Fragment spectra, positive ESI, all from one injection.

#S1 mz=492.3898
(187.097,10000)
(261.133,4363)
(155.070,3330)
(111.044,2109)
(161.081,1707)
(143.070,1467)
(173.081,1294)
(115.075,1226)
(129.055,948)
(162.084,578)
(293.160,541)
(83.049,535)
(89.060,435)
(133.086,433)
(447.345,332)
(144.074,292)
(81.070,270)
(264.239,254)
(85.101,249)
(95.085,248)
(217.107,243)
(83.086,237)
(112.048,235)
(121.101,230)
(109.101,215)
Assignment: C26H54NO7+; most likely C26H50O7 as [M+NH4]+. No structure assigned. (p = 0.94). tR 11.5 min.

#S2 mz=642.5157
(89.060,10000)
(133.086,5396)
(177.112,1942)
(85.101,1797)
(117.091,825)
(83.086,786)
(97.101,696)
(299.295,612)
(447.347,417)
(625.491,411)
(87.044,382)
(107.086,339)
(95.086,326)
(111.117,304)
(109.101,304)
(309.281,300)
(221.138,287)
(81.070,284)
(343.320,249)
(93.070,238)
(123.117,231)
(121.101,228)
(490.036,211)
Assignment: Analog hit: Polidocanol | CCCCCCCCCCCCOCCOCCOCCOCCOCCOCCOCCOCCOCCO | [M+NH4]+ | delta +42.0470 | +C3H6. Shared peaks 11, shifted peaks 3. Likely C33H68O10, observed as [M+NH4]+. Treat the relationship as a lead only. tR 11.5 min.

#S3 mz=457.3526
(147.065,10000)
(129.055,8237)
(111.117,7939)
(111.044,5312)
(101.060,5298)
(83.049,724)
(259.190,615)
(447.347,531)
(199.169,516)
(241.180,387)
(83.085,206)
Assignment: C26H49O6+; most likely C26H48O6 as [M+H]+. No structure assigned. (p = 0.78). tR 11.7 min.

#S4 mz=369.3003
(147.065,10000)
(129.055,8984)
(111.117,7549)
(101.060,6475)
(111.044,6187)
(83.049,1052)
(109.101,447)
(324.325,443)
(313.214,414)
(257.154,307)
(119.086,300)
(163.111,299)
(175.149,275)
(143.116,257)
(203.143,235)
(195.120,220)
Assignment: Fragments: 147.065 C6H11O4+, 129.055 C6H9O3+. C22H41O4+; most likely C22H40O4 as [M+H]+. No structure assigned. (p = 0.94). tR 11.7 min.

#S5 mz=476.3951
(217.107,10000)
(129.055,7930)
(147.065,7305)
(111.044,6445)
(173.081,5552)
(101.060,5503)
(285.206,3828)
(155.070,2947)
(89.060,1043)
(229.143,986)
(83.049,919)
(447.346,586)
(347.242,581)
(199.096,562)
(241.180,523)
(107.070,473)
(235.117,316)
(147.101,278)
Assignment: C26H54NO6+; most likely C26H50O6 as [M+NH4]+. No structure assigned. (p = 0.98). tR 11.8 min.

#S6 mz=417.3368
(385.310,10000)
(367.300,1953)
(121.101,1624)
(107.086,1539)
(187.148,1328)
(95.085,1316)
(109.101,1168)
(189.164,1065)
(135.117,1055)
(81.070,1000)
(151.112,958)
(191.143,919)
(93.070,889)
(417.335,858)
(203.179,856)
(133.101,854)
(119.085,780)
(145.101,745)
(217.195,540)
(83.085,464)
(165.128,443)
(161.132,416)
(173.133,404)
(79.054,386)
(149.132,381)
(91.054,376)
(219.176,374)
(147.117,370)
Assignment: Fragments: 385.310 C26H41O2+, 367.300 C26H39O+. Ion formula C27H45O3+; adduct and structure open. (p = 1.00). tR 11.8 min.

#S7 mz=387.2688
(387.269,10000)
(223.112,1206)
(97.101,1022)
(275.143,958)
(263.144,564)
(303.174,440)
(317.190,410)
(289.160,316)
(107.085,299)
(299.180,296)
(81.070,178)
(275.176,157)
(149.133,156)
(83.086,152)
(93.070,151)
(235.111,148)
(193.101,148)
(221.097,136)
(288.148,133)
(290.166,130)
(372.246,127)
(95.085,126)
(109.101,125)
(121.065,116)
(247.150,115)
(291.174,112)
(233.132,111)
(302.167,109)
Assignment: Fragments: 223.112 C16H15O+, 97.101 C7H13+. The ion is best explained as C28H35O+. tR 11.9 min.

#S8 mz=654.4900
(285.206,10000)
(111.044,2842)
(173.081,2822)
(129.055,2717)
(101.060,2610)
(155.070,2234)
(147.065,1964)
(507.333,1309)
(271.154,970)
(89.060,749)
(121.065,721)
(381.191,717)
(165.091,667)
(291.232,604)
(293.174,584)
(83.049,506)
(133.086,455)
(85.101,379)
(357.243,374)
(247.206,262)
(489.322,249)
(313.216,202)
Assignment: C37H68NO8+; most likely C37H64O8 as [M+NH4]+. No structure assigned. (p = 0.98). tR 12.2 min.

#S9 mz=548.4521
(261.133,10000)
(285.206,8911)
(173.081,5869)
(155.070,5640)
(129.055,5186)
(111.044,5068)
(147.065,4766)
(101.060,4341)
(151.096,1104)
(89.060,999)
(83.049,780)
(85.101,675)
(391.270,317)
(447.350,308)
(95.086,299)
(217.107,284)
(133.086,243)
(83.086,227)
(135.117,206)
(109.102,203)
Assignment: C30H62NO7+; most likely C30H58O7 as [M+NH4]+. No structure assigned. (p = 0.99). tR 12.2 min.

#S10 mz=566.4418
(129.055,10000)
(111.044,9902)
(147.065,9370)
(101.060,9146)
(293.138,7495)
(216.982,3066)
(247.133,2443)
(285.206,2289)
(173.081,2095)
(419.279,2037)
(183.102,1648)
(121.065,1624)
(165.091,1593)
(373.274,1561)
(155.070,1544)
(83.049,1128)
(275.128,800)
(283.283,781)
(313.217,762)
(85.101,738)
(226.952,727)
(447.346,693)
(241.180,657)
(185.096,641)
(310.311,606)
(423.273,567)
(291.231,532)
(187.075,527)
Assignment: C33H60NO6+; most likely C33H56O6 as [M+NH4]+. No structure assigned. (p = 0.97). tR 12.3 min.

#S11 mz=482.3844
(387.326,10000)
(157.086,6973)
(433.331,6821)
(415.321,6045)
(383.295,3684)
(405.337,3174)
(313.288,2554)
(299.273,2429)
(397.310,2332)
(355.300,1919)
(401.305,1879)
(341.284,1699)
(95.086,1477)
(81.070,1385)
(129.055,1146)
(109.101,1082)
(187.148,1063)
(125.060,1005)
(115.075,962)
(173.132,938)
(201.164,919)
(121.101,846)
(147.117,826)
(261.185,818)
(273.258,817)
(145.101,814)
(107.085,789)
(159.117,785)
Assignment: C28H52NO5+; most likely C28H48O5 as [M+NH4]+. No structure assigned. (p = 0.97). tR 12.3 min.

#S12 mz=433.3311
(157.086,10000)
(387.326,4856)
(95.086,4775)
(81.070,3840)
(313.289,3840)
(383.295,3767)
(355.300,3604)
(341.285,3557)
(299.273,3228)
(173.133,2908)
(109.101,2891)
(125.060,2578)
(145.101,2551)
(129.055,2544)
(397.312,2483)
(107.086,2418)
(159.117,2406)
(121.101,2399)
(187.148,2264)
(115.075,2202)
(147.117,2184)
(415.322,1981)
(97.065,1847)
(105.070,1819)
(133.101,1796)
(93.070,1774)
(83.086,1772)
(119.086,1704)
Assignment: Assigned ions: 387.326 C26H43O2+, 157.086 C8H13O3+, 95.086 C7H11+. Ion formula C27H45O4+; adduct and structure open. (p = 0.99) Possibly an in-source product of S11. tR 12.4 min.

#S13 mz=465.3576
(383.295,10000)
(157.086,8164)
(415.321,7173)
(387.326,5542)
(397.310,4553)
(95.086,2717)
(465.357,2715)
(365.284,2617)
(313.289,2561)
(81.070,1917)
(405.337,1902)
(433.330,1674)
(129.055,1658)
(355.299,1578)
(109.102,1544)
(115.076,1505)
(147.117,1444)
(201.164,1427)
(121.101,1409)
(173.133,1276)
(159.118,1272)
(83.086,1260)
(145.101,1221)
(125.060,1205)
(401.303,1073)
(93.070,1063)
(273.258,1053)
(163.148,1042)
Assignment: C28H49O5+; most likely C28H48O5 as [M+H]+. No structure assigned. (p = 0.85). tR 12.4 min.

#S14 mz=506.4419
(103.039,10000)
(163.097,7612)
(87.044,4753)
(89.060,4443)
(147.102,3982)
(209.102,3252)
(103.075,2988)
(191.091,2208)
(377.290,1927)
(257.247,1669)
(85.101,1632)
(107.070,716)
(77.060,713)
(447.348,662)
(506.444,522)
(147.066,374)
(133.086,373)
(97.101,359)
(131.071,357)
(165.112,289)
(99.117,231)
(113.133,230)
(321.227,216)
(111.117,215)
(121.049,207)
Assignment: C28H60NO6+; most likely C28H56O6 as [M+NH4]+. No structure assigned. Class: Carboxylic acids and derivatives. (p = 0.98). tR 12.6 min.

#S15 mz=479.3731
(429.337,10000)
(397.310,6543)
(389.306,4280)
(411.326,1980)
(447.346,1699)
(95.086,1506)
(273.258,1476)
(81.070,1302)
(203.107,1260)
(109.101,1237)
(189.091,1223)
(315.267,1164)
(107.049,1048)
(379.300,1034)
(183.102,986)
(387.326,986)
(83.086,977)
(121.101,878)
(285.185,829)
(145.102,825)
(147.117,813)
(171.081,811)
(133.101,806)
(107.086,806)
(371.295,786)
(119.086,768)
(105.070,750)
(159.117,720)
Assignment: Ion formula C29H51O5+; adduct and structure open. (p = 1.00). tR 12.7 min.

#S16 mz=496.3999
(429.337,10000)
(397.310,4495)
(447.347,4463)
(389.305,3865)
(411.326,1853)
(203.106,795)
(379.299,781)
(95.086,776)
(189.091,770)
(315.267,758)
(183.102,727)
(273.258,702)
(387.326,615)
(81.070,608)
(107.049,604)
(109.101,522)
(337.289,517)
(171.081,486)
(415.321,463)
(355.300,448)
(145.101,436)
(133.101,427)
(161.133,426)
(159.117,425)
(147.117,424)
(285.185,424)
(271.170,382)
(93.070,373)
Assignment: C29H54NO5+; most likely C29H50O5 as [M+NH4]+. No structure assigned. (p = 0.99). tR 12.7 min.

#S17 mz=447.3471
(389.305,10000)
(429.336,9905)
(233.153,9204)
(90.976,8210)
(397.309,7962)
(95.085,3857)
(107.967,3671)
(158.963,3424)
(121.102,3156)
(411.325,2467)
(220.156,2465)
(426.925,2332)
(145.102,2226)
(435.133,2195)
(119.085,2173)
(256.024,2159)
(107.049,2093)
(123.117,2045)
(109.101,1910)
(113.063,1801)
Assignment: Assigned ions: 429.336 C28H45O3+, 397.309 C27H41O2+, 389.305 C25H41O3+, 233.153 C15H21O2+. Ion formula C28H47O4+; adduct and structure open. (p = 0.97). tR 12.7 min.

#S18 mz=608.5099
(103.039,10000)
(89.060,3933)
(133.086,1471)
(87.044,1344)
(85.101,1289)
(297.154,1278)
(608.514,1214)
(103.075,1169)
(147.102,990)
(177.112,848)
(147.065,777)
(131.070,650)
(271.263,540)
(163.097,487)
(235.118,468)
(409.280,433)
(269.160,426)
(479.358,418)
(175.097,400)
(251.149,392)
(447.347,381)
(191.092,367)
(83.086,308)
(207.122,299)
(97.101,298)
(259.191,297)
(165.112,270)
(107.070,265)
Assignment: C33H70NO8+; most likely C33H66O8 as [M+NH4]+. No structure assigned. (p = 0.99). tR 12.9 min.

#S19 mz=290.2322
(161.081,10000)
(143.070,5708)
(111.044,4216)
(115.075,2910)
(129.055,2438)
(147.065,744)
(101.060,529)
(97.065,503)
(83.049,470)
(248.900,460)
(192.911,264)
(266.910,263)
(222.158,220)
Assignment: C15H32NO4+; most likely C15H28O4 as [M+NH4]+. No structure assigned. (p = 0.96). tR 13.4 min.

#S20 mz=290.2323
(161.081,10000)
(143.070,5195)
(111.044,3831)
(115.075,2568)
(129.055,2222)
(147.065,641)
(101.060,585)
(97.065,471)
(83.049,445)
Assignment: C15H32NO4+; most likely C15H28O4 as [M+NH4]+. No structure assigned. (p = 0.96). tR 14.6 min.

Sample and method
Source given for the study: environmental samples
Acquired on: Q Exactive
Sample: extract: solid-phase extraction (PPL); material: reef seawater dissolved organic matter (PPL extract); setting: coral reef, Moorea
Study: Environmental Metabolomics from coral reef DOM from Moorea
